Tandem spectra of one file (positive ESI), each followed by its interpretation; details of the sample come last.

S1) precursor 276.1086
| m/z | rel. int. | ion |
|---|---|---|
| 83.049 | 13 | C5H7O+ |
| 84.081 | 7 | C5H10N+ |
| 85.027 | 4 |  |
| 85.064 | 12 | C5H9O+ |
| 98.977 | 2 |  |
| 99.044 | 9 | C5H7O2+ |
| 102.092 | 18 |  |
| 109.030 | 4 |  |
| 112.074 | 11 |  |
| 115.040 | 3 |  |
| 117.056 | 6 |  |
| 127.038 | 3 |  |
| 130.087 | 3 |  |
| 144.102 | 100 | C7H14NO2+ |
| 145.105 | 5 |  |
| 146.078 | 2 |  |
| 148.097 | 4 |  |
| 172.104 | 2 |  |
| 175.068 | 2 |  |
| 190.050 | 2 |  |
| 190.108 | 33 | C8H16NO4+ (C3H2O3 lost) |
| 191.111 | 4 |  |
| 198.078 | 7 |  |
| 208.063 | 2 |  |
| 214.060 | 2 |  |
| 214.113 | 3 |  |
| 216.072 | 3 |  |
| 217.089 | 2 |  |
| 225.129 | 2 |  |
| 233.128 | 4 |  |
| 234.099 | 6 |  |
| 240.090 | 10 |  |
| 258.096 | 9 | C11H16NO6+ (H2O lost) |
| 259.029 | 2 |  |
| 259.095 | 2 |  |
| 276.111 | 29 |  |
Result: Ion C11H18NO7+, likely [M+H]+ of C11H17NO7; structure open. Class: Carboxylic acids and derivatives. (p = 0.95). Eluted at 39 s.

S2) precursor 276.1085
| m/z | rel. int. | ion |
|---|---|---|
| 81.033 | 3 |  |
| 83.050 | 12 | C5H7O+ |
| 84.083 | 3 |  |
| 85.065 | 15 | C5H9O+ |
| 97.028 | 5 | C5H5O2+ |
| 98.061 | 2 |  |
| 99.045 | 7 |  |
| 102.093 | 12 |  |
| 109.025 | 3 |  |
| 112.079 | 5 |  |
| 115.075 | 4 |  |
| 117.052 | 5 |  |
| 126.093 | 2 |  |
| 127.038 | 10 | C6H7O3+ |
| 129.866 | 3 |  |
| 130.086 | 6 | C6H12NO2+ |
| 134.103 | 3 |  |
| 144.102 | 100 | C7H14NO2+ |
| 145.055 | 4 |  |
| 145.106 | 11 |  |
| 148.096 | 13 | C6H14NO3+ |
| 158.067 | 2 |  |
| 172.101 | 7 |  |
| 173.127 | 3 |  |
| 176.080 | 4 |  |
| 190.108 | 25 | C8H16NO4+ (C3H2O3 lost) |
| 191.101 | 3 |  |
| 197.045 | 2 |  |
| 198.083 | 3 |  |
| 229.085 | 4 |  |
| 231.086 | 3 |  |
| 240.086 | 3 |  |
| 241.089 | 3 |  |
| 258.100 | 7 |  |
| 259.100 | 7 |  |
| 276.107 | 24 | C11H18NO7+ precursor |
Result: Ion C11H18NO7+, likely [M+H]+ of C11H17NO7; structure open. Class: Carboxylic acids and derivatives. (p = 0.93). Eluted at 40 s.

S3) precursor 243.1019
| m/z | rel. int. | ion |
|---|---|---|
| 115.057 | 2 |  |
| 116.066 | 1 |  |
| 117.068 | 2 |  |
| 120.082 | 2 |  |
| 127.053 | 2 |  |
| 128.063 | 1 |  |
| 129.067 | 3 |  |
| 131.050 | 26 | C9H7O+ |
| 132.053 | 1 |  |
| 145.065 | 2 | C10H9O+ (C5H6O2 lost) |
| 147.047 | 2 |  |
| 152.071 | 2 |  |
| 155.082 | 2 |  |
| 159.045 | 6 |  |
| 166.086 | 5 |  |
| 171.048 | 2 |  |
| 173.059 | 7 | C11H9O2+ (C4H6O lost) |
| 175.039 | 13 | C10H7O3+ (C5H8 lost) |
| 177.052 | 5 |  |
| 183.080 | 2 | C13H11O+ (C2H4O2 lost) |
| 185.060 | 5 | C12H9O2+ (C3H6O lost) |
| 187.040 | 11 | C11H7O3+ (C4H8 lost) |
| 189.055 | 41 | C11H9O3+ (C4H6 lost) |
| 190.058 | 5 |  |
| 197.099 | 2 |  |
| 199.038 | 4 |  |
| 200.082 | 1 |  |
| 201.055 | 17 | C12H9O3+ (C3H6 lost) |
| 202.059 | 4 |  |
| 212.082 | 2 |  |
| 213.050 | 4 |  |
| 214.061 | 4 |  |
| 215.072 | 3 |  |
| 229.086 | 4 | C14H13O3+ (CH2 lost) |
| 241.157 | 3 |  |
| 243.102 | 100 | C15H15O3+ precursor |
Result: Ion formula C15H15O3+; adduct and structure open. Class: Coumarins and derivatives. (p = 1.00). Eluted at 43 s.

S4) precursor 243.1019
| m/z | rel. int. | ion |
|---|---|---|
| 86.098 | 2 |  |
| 115.054 | 2 |  |
| 117.068 | 2 |  |
| 119.049 | 1 |  |
| 120.080 | 2 |  |
| 131.049 | 12 | C9H7O+ |
| 132.052 | 3 |  |
| 133.067 | 2 |  |
| 145.066 | 3 |  |
| 147.044 | 3 | C9H7O2+ (C6H8O lost) |
| 153.069 | 2 |  |
| 157.063 | 2 |  |
| 159.044 | 5 | C10H7O2+ (C5H8O lost) |
| 166.088 | 5 |  |
| 172.088 | 2 |  |
| 173.059 | 5 |  |
| 174.066 | 2 |  |
| 175.041 | 6 |  |
| 177.055 | 4 | C10H9O3+ (C5H6 lost) |
| 184.090 | 1 |  |
| 185.060 | 3 | C12H9O2+ (C3H6O lost) |
| 187.039 | 12 | C11H7O3+ (C4H8 lost) |
| 187.077 | 1 |  |
| 188.038 | 2 |  |
| 189.054 | 45 | C11H9O3+ (C4H6 lost) |
| 190.059 | 4 |  |
| 197.061 | 2 |  |
| 199.041 | 2 |  |
| 201.055 | 13 | C12H9O3+ (C3H6 lost) |
| 202.058 | 2 |  |
| 203.071 | 4 | C12H11O3+ (C3H4 lost) |
| 213.056 | 4 | C13H9O3+ (C2H6 lost) |
| 215.071 | 2 |  |
| 228.074 | 2 |  |
| 229.086 | 5 | C14H13O3+ (CH2 lost) |
| 243.102 | 100 | C15H15O3+ precursor |
Result: Ion formula C15H15O3+; adduct and structure open. Class: Coumarins and derivatives. (p = 1.00). Eluted at 44 s.

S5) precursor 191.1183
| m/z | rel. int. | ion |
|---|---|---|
| 115.053 | 2 |  |
| 117.059 | 1 |  |
| 132.080 | 3 |  |
| 142.064 | 1 |  |
| 144.101 | 2 |  |
| 148.076 | 19 | C9H10NO+ (C2H5N lost) |
| 149.079 | 2 |  |
| 160.076 | 100 | C10H10NO+ (CH5N lost) |
| 161.079 | 8 |  |
| 191.118 | 21 | C11H15N2O+ precursor |
Result: Ion formula C11H15N2O+; adduct and structure open. Class: Indoles and derivatives. (p = 1.00). Eluted at 48 s.

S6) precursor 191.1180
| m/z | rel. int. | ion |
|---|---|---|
| 115.054 | 2 |  |
| 117.057 | 1 |  |
| 132.080 | 3 |  |
| 134.060 | 2 |  |
| 148.076 | 23 | C9H10NO+ (C2H5N lost) |
| 159.069 | 1 |  |
| 160.076 | 100 | C10H10NO+ (CH5N lost) |
| 161.080 | 7 |  |
| 191.118 | 22 | C11H15N2O+ precursor |
Result: Ion formula C11H15N2O+; adduct and structure open. Class: Indoles and derivatives. (p = 1.00). Eluted at 50 s.

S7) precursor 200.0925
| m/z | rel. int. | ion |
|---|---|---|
| 83.060 | 14 |  |
| 95.087 | 6 |  |
| 98.023 | 7 | C4H4NO2+ |
| 115.055 | 7 |  |
| 116.065 | 6 |  |
| 122.059 | 14 | C7H8NO+ (C2H6O3 lost) |
| 125.000 | 6 |  |
| 126.086 | 5 |  |
| 128.072 | 5 |  |
| 134.039 | 6 |  |
| 136.074 | 16 |  |
| 140.075 | 16 |  |
| 143.029 | 6 |  |
| 144.093 | 5 |  |
| 147.053 | 7 |  |
| 149.023 | 7 |  |
| 152.076 | 6 |  |
| 154.086 | 24 | C8H12NO2+ (CH2O2 lost) |
| 156.035 | 7 |  |
| 156.045 | 9 |  |
| 157.040 | 6 |  |
| 158.961 | 5 |  |
| 164.075 | 6 |  |
| 167.037 | 7 |  |
| 171.118 | 7 |  |
| 176.039 | 6 |  |
| 178.046 | 6 |  |
| 181.134 | 7 |  |
| 182.081 | 78 | C9H12NO3+ (H2O lost) |
| 183.097 | 6 |  |
| 183.143 | 6 |  |
| 184.095 | 5 |  |
| 184.131 | 6 |  |
| 184.990 | 6 |  |
| 188.095 | 6 |  |
| 200.093 | 100 | C9H14NO4+ precursor |
Result: Ion formula C9H14NO4+; adduct and structure open. (p = 0.94). Eluted at 54 s.

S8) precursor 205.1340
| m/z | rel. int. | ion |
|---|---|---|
| 83.048 | 2 |  |
| 115.055 | 2 |  |
| 117.058 | 3 |  |
| 132.080 | 4 |  |
| 133.061 | 1 |  |
| 133.105 | 1 |  |
| 134.060 | 2 |  |
| 149.082 | 2 |  |
| 159.068 | 1 |  |
| 160.076 | 100 | C10H10NO+ (C2H7N lost) |
| 161.079 | 14 |  |
| 172.028 | 2 |  |
| 205.135 | 95 | C12H17N2O+ precursor |
Result: Ion C12H17N2O+, likely [M+H]+ of C12H16N2O; structure open. Class: Indoles and derivatives. (p = 0.98). Eluted at 55 s.
Candidates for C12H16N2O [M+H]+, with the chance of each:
- Bufotenine, CN(C)CCc1c[nH]c2ccc(O)cc12 (28%)
- Psilocin, CN(C)CCc1c[nH]c2cccc(O)c12 (8%)
- other (64%)

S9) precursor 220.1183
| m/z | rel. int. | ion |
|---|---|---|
| 81.072 | 4 |  |
| 85.064 | 5 |  |
| 86.097 | 9 | C5H12N+ |
| 90.055 | 45 | C3H8NO2+ |
| 98.025 | 4 |  |
| 103.075 | 8 | C5H11O2+ |
| 107.085 | 3 | C8H11+ |
| 115.049 | 3 |  |
| 116.033 | 5 |  |
| 119.085 | 3 |  |
| 120.083 | 3 |  |
| 124.075 | 15 | C7H10NO+ (C2H8O4 lost) |
| 130.066 | 4 |  |
| 130.823 | 3 |  |
| 132.100 | 19 |  |
| 135.115 | 5 |  |
| 141.057 | 3 |  |
| 142.084 | 4 |  |
| 145.013 | 7 |  |
| 146.055 | 4 |  |
| 147.029 | 5 | C5H7O5+ (C4H11N lost) |
| 147.118 | 3 |  |
| 148.079 | 3 |  |
| 157.075 | 4 |  |
| 158.058 | 4 |  |
| 160.077 | 14 |  |
| 161.086 | 4 |  |
| 173.127 | 8 |  |
| 174.054 | 6 |  |
| 175.093 | 5 |  |
| 184.096 | 9 | C9H14NO3+ (2 H2O lost) |
| 187.033 | 3 |  |
| 191.058 | 3 |  |
| 202.108 | 17 | C9H16NO4+ (H2O lost) |
| 203.180 | 7 |  |
| 220.119 | 100 | C9H18NO5+ precursor |
Result: Ion formula C9H18NO5+; adduct and structure open. (p = 1.00). Eluted at 55 s.
Candidates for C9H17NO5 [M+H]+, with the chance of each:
- pantothenic acid, CC(C)(CO)C(O)C(=O)NCCC(=O)O (30%)
- other (70%)

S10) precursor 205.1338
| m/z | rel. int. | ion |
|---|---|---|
| 115.053 | 2 |  |
| 117.058 | 1 |  |
| 132.081 | 3 |  |
| 134.059 | 2 |  |
| 143.073 | 1 |  |
| 159.069 | 2 |  |
| 160.076 | 100 | C10H10NO+ (C2H7N lost) |
| 161.080 | 12 |  |
| 205.134 | 87 | C12H17N2O+ precursor |
Result: Ion C12H17N2O+, likely [M+H]+ of C12H16N2O; structure open. Class: Indoles and derivatives. (p = 0.95). Eluted at 56 s.

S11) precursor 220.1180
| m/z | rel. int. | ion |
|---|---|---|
| 85.064 | 1 |  |
| 87.079 | 2 |  |
| 90.055 | 39 | C3H8NO2+ |
| 91.058 | 3 |  |
| 95.047 | 1 |  |
| 98.023 | 2 | C4H4NO2+ |
| 100.038 | 1 |  |
| 101.023 | 2 |  |
| 103.075 | 3 | C5H11O2+ |
| 105.036 | 1 |  |
| 113.061 | 1 |  |
| 116.033 | 6 | C4H6NO3+ |
| 119.090 | 1 |  |
| 120.080 | 1 |  |
| 124.075 | 5 | C7H10NO+ (C2H8O4 lost) |
| 129.017 | 1 |  |
| 142.084 | 3 |  |
| 145.051 | 1 |  |
| 146.024 | 1 |  |
| 158.063 | 1 |  |
| 160.097 | 2 | C7H14NO3+ (C2H4O2 lost) |
| 161.131 | 1 |  |
| 166.086 | 1 | C9H12NO2+ (3 H2O lost) |
| 173.132 | 1 |  |
| 174.113 | 1 | C8H16NO3+ (CH2O2 lost) |
| 175.048 | 1 |  |
| 179.003 | 1 |  |
| 184.097 | 18 | C9H14NO3+ (2 H2O lost) |
| 190.044 | 1 |  |
| 191.071 | 2 |  |
| 201.164 | 1 |  |
| 202.108 | 29 | C9H16NO4+ (H2O lost) |
| 203.117 | 2 |  |
| 203.179 | 2 |  |
| 218.160 | 1 |  |
| 220.118 | 100 | C9H18NO5+ precursor |
Result: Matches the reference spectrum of pantothenic acid. Formula C9H17NO5, ion [M+H]+, structure CC(C)(CO)C(O)C(=O)NCCC(=O)O. Class: Organic oxygen compounds > Organooxygen compounds. Eluted at 66 s.

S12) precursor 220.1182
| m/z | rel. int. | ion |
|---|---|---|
| 81.072 | 1 |  |
| 85.065 | 1 |  |
| 87.081 | 1 |  |
| 90.054 | 39 | C3H8NO2+ |
| 91.056 | 2 |  |
| 95.048 | 1 |  |
| 99.005 | 1 |  |
| 100.038 | 1 |  |
| 103.075 | 4 | C5H11O2+ |
| 105.033 | 1 |  |
| 116.034 | 3 | C4H6NO3+ |
| 124.073 | 4 |  |
| 125.079 | 1 |  |
| 127.083 | 1 |  |
| 129.052 | 1 |  |
| 134.982 | 1 |  |
| 135.120 | 1 |  |
| 142.085 | 2 |  |
| 143.065 | 1 |  |
| 147.042 | 2 |  |
| 147.117 | 1 |  |
| 155.189 | 1 |  |
| 157.012 | 1 |  |
| 166.087 | 1 |  |
| 173.036 | 1 |  |
| 173.062 | 1 |  |
| 174.114 | 2 |  |
| 175.108 | 1 |  |
| 184.097 | 13 | C9H14NO3+ (2 H2O lost) |
| 185.107 | 3 |  |
| 191.054 | 1 |  |
| 202.058 | 2 |  |
| 202.107 | 21 | C9H16NO4+ (H2O lost) |
| 203.111 | 3 |  |
| 203.180 | 2 |  |
| 220.118 | 100 | C9H18NO5+ precursor |
Result: Best structure, with high confidence: pantothenic acid, CC(C)(CO)C(O)C(=O)NCCC(=O)O (C9H17NO5, [M+H]+). Class: Organooxygen compounds. (p = 0.90). Eluted at 67 s.
Candidates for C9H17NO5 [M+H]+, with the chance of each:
- pantothenic acid, CC(C)(CO)C(O)C(=O)NCCC(=O)O (90%)
- other (10%)

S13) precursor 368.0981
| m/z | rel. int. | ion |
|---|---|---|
| 85.027 | 3 |  |
| 87.044 | 1 |  |
| 97.029 | 1 |  |
| 97.069 | 1 |  |
| 103.074 | 1 |  |
| 127.039 | 4 |  |
| 132.045 | 4 |  |
| 145.049 | 4 |  |
| 160.039 | 14 | C9H6NO2+ |
| 161.043 | 2 |  |
| 169.123 | 2 |  |
| 178.050 | 19 | C9H8NO3+ |
| 179.053 | 2 |  |
| 188.035 | 4 | C10H6NO3+ |
| 206.045 | 100 | C10H8NO4+ |
| 207.049 | 8 |  |
| 231.047 | 1 |  |
| 368.100 | 7 | C16H18NO9+ precursor |
Result: Ion C16H18NO9+, likely [M+H]+ of C16H17NO9; structure open. (p = 0.99). Eluted at 68 s.
Candidates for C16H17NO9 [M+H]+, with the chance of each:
- Xanthurenate-8-O-glucoside, O=C(O)c1cc(O)c2cccc(OC3OC(CO)C(O)C(O)C3O)c2n1 (16%)
- other (84%)

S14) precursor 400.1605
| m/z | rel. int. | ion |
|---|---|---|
| 85.030 | 7 |  |
| 97.028 | 3 | C5H5O2+ |
| 105.035 | 3 |  |
| 109.031 | 2 |  |
| 121.065 | 48 | C8H9O+ |
| 122.068 | 3 |  |
| 127.037 | 6 |  |
| 128.041 | 2 |  |
| 136.039 | 21 | C7H6NO2+ |
| 137.042 | 3 |  |
| 145.050 | 4 | C6H9O4+ |
| 147.057 | 2 |  |
| 150.095 | 2 |  |
| 152.107 | 23 | C9H14NO+ |
| 153.109 | 4 |  |
| 154.050 | 37 | C7H8NO3+ |
| 155.050 | 2 | C11H7O+ |
| 155.082 | 2 |  |
| 175.062 | 2 |  |
| 177.058 | 2 |  |
| 187.059 | 5 |  |
| 218.125 | 2 |  |
| 268.106 | 2 |  |
| 280.081 | 18 | C13H14NO6+ |
| 281.078 | 2 |  |
| 298.093 | 12 | C13H16NO7+ |
| 314.165 | 4 |  |
| 352.119 | 2 |  |
| 356.174 | 16 |  |
| 357.171 | 2 |  |
| 362.190 | 2 |  |
| 397.067 | 2 |  |
| 398.086 | 4 |  |
| 398.152 | 2 |  |
| 398.192 | 2 |  |
| 400.162 | 100 | C18H26NO9+ precursor |
Result: Ion C18H26NO9+, likely [M+H]+ of C18H25NO9; structure open. Class: Organooxygen compounds. (p = 0.95). Eluted at 68 s.
Candidates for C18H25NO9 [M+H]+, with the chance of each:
- CNCCc1ccc(OC2OC(COC(=O)CC(=O)O)C(O)C(O)C2O)cc1 (in silico) (22%)
- other (78%)

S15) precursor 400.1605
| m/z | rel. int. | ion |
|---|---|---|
| 81.034 | 1 |  |
| 85.028 | 2 | C4H5O2+ |
| 93.070 | 1 |  |
| 97.028 | 1 |  |
| 103.039 | 1 |  |
| 103.052 | 1 |  |
| 109.029 | 2 | C6H5O2+ |
| 121.065 | 41 | C8H9O+ |
| 122.067 | 3 |  |
| 127.039 | 5 | C6H7O3+ |
| 136.039 | 13 | C7H6NO2+ |
| 137.042 | 1 |  |
| 145.049 | 2 | C6H9O4+ |
| 152.107 | 25 | C9H14NO+ |
| 153.110 | 2 |  |
| 154.050 | 19 | C7H8NO3+ |
| 155.054 | 1 |  |
| 163.076 | 1 |  |
| 177.055 | 1 |  |
| 187.061 | 4 |  |
| 268.080 | 1 |  |
| 280.082 | 24 | C13H14NO6+ |
| 281.085 | 2 |  |
| 298.094 | 14 |  |
| 299.094 | 1 |  |
| 314.161 | 4 | C15H24NO6+ (C3H2O3 lost) |
| 356.170 | 12 | C17H26NO7+ (CO2 lost) |
| 357.175 | 2 |  |
| 400.162 | 100 | C18H26NO9+ precursor |
Result: Ion C18H26NO9+, likely [M+H]+ of C18H25NO9; structure open. Class: Organooxygen compounds. (p = 0.97). Eluted at 70 s.
Candidates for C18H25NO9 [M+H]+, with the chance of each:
- CNCCc1ccc(OC2OC(COC(=O)CC(=O)O)C(O)C(O)C2O)cc1 (in silico) (22%)
- other (78%)

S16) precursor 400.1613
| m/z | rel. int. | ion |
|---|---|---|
| 85.029 | 3 | C4H5O2+ |
| 97.027 | 1 |  |
| 108.043 | 1 |  |
| 109.028 | 2 |  |
| 121.065 | 37 | C8H9O+ |
| 122.067 | 4 |  |
| 127.039 | 5 | C6H7O3+ |
| 128.042 | 1 |  |
| 133.050 | 1 |  |
| 136.040 | 39 | C7H6NO2+ |
| 137.042 | 2 |  |
| 145.050 | 2 |  |
| 147.057 | 1 |  |
| 152.108 | 23 | C9H14NO+ |
| 153.109 | 2 |  |
| 154.050 | 53 | C7H8NO3+ |
| 155.052 | 4 |  |
| 163.076 | 1 |  |
| 177.055 | 2 |  |
| 187.063 | 2 |  |
| 196.062 | 1 |  |
| 247.096 | 1 |  |
| 268.079 | 4 |  |
| 270.075 | 1 |  |
| 280.082 | 58 | C13H14NO6+ |
| 281.086 | 5 |  |
| 298.094 | 40 |  |
| 299.098 | 4 |  |
| 314.160 | 3 | C15H24NO6+ (C3H2O3 lost) |
| 316.103 | 1 |  |
| 356.172 | 12 | C17H26NO7+ (CO2 lost) |
| 357.179 | 2 |  |
| 380.125 | 1 |  |
| 384.128 | 1 |  |
| 398.193 | 1 |  |
| 400.161 | 100 | C18H26NO9+ precursor |
Result: Ion C18H26NO9+, likely [M+H]+ of C18H25NO9; structure open. Class: Organooxygen compounds. (p = 0.95). Eluted at 71 s.
Candidates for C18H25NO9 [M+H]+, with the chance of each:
- CNCCc1ccc(OC2OC(COC(=O)CC(=O)O)C(O)C(O)C2O)cc1 (in silico) (22%)
- other (78%)

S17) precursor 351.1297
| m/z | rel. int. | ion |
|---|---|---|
| 84.081 | 4 |  |
| 85.028 | 66 | C4H5O2+ |
| 85.065 | 5 | C5H9O+ |
| 86.097 | 5 |  |
| 87.007 | 12 | C3H3O3+ |
| 97.028 | 24 | C5H5O2+ |
| 99.044 | 10 | C5H7O2+ |
| 105.018 | 100 | C3H5O4+ |
| 109.029 | 16 | C6H5O2+ |
| 110.033 | 4 |  |
| 117.020 | 4 |  |
| 123.082 | 4 |  |
| 123.118 | 4 |  |
| 127.039 | 97 | C6H7O3+ |
| 129.019 | 7 |  |
| 135.043 | 4 |  |
| 141.092 | 6 | C8H13O2+ |
| 145.050 | 76 | C6H9O4+ |
| 147.027 | 7 |  |
| 154.122 | 7 |  |
| 159.029 | 9 | C6H7O5+ |
| 166.092 | 4 |  |
| 172.132 | 22 |  |
| 177.039 | 6 | C6H9O6+ |
| 184.097 | 4 |  |
| 189.043 | 4 |  |
| 190.145 | 15 |  |
| 193.085 | 4 |  |
| 231.051 | 37 |  |
| 232.052 | 5 |  |
| 249.061 | 30 | C9H13O8+ |
| 288.092 | 5 |  |
| 288.150 | 4 |  |
| 315.107 | 5 | C14H19O8+ (2 H2O lost) |
| 349.091 | 5 |  |
| 349.141 | 31 |  |
Result: Ion C14H23O10+, likely [M+H]+ of C14H22O10; structure open. (p = 0.95). Eluted at 71 s.

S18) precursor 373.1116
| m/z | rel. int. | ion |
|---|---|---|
| 116.070 | 4 |  |
| 122.064 | 1 |  |
| 125.058 | 2 | C5H10NaO2+ |
| 127.041 | 3 |  |
| 128.070 | 1 |  |
| 135.044 | 2 | C8H7O2+ |
| 145.030 | 3 |  |
| 147.044 | 5 | C9H7O2+ |
| 147.081 | 1 | C10H11O+ |
| 150.088 | 2 |  |
| 151.040 | 2 | C8H7O3+ |
| 154.052 | 2 |  |
| 163.039 | 27 | C9H7O3+ |
| 164.041 | 2 |  |
| 165.060 | 1 |  |
| 173.126 | 1 |  |
| 177.056 | 3 | C10H9O3+ |
| 177.115 | 2 |  |
| 192.103 | 1 |  |
| 195.066 | 1 |  |
| 195.125 | 7 |  |
| 196.125 | 2 |  |
| 217.051 | 1 |  |
| 227.055 | 1 | C10H11O6+ |
| 232.056 | 1 |  |
| 245.062 | 3 | C8H14NaO7+ |
| 250.068 | 1 |  |
| 271.042 | 1 | C9H12NaO8+ |
| 287.110 | 3 | C11H20NaO7+ (C3H2O3 lost) |
| 289.056 | 13 | C11H13O9+ (C3H9NaO lost) |
| 327.161 | 1 |  |
| 329.121 | 17 | C13H22NaO8+ (CO2 lost) |
| 330.130 | 3 |  |
| 371.172 | 6 |  |
| 371.235 | 1 |  |
| 373.111 | 100 | C14H22NaO10+ precursor |
Result: Ion C14H22NaO10+, likely [M+Na]+ of C14H22O10; structure open. (p = 0.95). Eluted at 72 s.

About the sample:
Species: Citrus sinensis
MS platform: maXis 4G
Preparation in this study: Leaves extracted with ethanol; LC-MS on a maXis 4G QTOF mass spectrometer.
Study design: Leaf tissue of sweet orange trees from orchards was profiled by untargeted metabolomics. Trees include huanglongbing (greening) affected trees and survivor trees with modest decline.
Material: leaf
Method: maXis 4G LC-MS
Extract: ethanol
Data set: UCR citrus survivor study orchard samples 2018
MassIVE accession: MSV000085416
